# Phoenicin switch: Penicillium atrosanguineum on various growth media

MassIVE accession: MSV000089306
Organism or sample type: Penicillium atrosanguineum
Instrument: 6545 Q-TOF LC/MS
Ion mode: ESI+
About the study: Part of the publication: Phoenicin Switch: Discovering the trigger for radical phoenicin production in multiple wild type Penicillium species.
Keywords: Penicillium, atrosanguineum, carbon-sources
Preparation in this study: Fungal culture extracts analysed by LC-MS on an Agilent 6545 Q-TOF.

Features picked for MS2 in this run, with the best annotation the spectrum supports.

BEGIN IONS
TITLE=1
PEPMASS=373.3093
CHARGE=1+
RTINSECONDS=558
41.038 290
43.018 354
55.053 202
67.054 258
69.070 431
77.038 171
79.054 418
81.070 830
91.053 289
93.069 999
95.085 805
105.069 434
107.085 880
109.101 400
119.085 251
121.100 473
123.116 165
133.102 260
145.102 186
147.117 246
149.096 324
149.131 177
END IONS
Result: Main product ions: 107.085 C8H11+, 95.085 C7H11+, 93.069 C7H9+, 81.070 C6H9+. The ion is C25H41O2+. Estimated probability 0.99.

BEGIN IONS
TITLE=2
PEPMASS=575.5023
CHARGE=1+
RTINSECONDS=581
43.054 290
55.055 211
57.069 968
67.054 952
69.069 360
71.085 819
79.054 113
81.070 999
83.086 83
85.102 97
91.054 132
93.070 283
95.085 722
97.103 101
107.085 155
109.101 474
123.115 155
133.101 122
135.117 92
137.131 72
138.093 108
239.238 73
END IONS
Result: Ion C37H67O4+, likely [M+H-H2O]+ of C37H68O5; structure open. Estimated probability 0.92.

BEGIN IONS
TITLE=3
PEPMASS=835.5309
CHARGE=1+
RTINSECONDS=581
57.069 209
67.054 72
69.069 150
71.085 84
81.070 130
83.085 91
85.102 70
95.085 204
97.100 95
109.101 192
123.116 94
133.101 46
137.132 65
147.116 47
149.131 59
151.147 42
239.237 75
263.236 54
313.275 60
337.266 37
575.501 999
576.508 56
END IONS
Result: Ion C43H80O13P+, likely [M+H]+ of C43H79O13P; structure open. Estimated probability 0.96.

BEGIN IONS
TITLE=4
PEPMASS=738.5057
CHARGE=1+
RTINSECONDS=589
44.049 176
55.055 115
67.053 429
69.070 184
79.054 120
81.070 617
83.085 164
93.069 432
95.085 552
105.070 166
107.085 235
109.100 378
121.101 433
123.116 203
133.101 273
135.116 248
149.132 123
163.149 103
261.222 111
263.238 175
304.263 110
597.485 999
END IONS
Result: [M+H]+ of PE 36:5, C41H72NO8P (rule-based lipid annotation).

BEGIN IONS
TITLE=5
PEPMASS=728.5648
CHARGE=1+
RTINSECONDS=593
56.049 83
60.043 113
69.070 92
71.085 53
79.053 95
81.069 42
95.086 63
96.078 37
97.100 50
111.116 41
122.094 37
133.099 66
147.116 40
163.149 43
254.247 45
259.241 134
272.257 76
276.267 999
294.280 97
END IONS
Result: [M+H]+ of HexCer 35:2;O3, C41H77NO9. Estimated probability 0.91.

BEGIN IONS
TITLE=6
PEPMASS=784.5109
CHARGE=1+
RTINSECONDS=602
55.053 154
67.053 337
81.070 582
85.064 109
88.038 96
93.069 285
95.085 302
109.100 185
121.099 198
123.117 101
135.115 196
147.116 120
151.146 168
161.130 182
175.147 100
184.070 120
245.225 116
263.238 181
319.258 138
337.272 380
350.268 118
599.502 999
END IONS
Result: Fragments are those of a phosphatidylserine. Mass fits PS 36:4, C42H74NO10P, as [M+H]+.

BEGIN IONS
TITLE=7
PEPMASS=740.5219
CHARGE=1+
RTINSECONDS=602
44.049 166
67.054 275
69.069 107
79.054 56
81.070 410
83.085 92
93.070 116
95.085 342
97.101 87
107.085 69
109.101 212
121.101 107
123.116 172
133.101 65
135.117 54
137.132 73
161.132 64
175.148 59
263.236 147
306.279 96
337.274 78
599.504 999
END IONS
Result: Peaks explained: 599.504 C39H67O4+, 81.070 C6H9+. Lipid: PE 36:4 (C41H74NO8P, [M+H]+). Only the total of carbons and double bonds is known.

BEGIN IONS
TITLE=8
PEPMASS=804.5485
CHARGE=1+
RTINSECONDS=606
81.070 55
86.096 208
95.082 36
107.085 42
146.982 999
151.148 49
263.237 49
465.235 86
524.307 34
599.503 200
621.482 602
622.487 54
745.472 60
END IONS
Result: Peaks explained: 599.503 C39H67O4+, 146.982 C2H5NaO4P+, 86.096 C5H12N+. Ion C44H80NNaO8P+, likely [M+Na]+ of C44H80NO8P; structure open. Estimated probability 0.93.

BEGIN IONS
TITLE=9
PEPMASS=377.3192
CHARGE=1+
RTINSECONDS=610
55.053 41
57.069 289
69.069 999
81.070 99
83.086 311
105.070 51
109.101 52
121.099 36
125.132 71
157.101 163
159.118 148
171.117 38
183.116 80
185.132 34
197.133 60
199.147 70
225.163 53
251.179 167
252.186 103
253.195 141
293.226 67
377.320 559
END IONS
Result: The ion is C28H41+. Estimated probability 1.00.

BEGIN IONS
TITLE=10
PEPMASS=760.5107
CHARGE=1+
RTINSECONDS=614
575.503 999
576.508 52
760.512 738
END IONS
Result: Level 3: PS 34:2 | C40H74NO10P | [M+H]+. Only the total of carbons and double bonds is known.

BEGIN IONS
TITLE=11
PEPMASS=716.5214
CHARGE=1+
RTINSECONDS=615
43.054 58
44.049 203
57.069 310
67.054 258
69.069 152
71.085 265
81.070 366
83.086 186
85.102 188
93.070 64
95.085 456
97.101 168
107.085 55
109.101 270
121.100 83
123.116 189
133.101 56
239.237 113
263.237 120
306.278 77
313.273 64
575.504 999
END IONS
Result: Main product ions: 575.504 C37H67O4+, 109.101 C8H13+, 95.085 C7H11+, 81.070 C6H9+, 71.085 C5H11+, 57.069 C4H9+. Fragments are those of a phosphatidylethanolamine. Mass fits PE 34:2, C39H74NO8P, as [M+H]+.

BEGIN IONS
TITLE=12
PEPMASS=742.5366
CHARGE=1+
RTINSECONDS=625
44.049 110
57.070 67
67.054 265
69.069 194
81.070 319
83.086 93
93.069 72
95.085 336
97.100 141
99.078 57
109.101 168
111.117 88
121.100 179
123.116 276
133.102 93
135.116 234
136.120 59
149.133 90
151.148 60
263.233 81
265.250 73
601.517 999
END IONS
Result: Main product ions: 601.517 C39H69O4+, 95.085 C7H11+, 81.070 C6H9+, 67.054 C5H7+. phosphatidylethanolamine; PE 36:3; C41H76NO8P; [M+H]+.

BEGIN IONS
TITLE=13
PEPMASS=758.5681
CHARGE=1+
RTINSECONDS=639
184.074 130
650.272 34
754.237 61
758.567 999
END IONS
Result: [M+H]+ of PC 34:2, C42H80NO8P. Estimated probability 0.93.

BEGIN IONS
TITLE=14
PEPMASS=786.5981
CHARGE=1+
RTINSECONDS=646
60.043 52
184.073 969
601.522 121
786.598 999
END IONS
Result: [M+H]+ of PC 36:2, C44H84NO8P (rule-based lipid annotation).

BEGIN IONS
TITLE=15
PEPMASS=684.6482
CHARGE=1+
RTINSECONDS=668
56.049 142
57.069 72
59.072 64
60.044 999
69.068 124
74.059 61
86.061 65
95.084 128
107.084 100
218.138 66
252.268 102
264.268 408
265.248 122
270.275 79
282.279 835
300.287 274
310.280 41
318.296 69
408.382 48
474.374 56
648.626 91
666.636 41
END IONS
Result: Peaks explained: 282.279 C18H36NO+, 264.268 C18H34N+, 60.044 C2H6NO+. Ion C42H86NO5+, likely [M+H]+ of C42H85NO5; structure open. Class: Sphingolipids. Estimated probability 0.95.

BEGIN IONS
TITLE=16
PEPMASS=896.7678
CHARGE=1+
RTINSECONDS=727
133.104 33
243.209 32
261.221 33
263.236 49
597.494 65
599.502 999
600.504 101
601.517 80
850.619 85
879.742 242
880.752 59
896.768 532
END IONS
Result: triacylglycerol; TG 54:6; C57H98O6; [M+NH4]+.

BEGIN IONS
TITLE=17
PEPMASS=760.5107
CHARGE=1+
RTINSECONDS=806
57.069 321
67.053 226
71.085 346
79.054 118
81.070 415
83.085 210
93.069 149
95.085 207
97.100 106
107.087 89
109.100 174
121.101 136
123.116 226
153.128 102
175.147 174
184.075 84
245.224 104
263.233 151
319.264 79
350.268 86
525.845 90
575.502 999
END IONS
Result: Main product ions: 575.502 C37H67O4+, 81.070 C6H9+, 71.085 C5H11+, 57.069 C4H9+. Level 3: PS 34:2 | C40H74NO10P | [M+H]+.
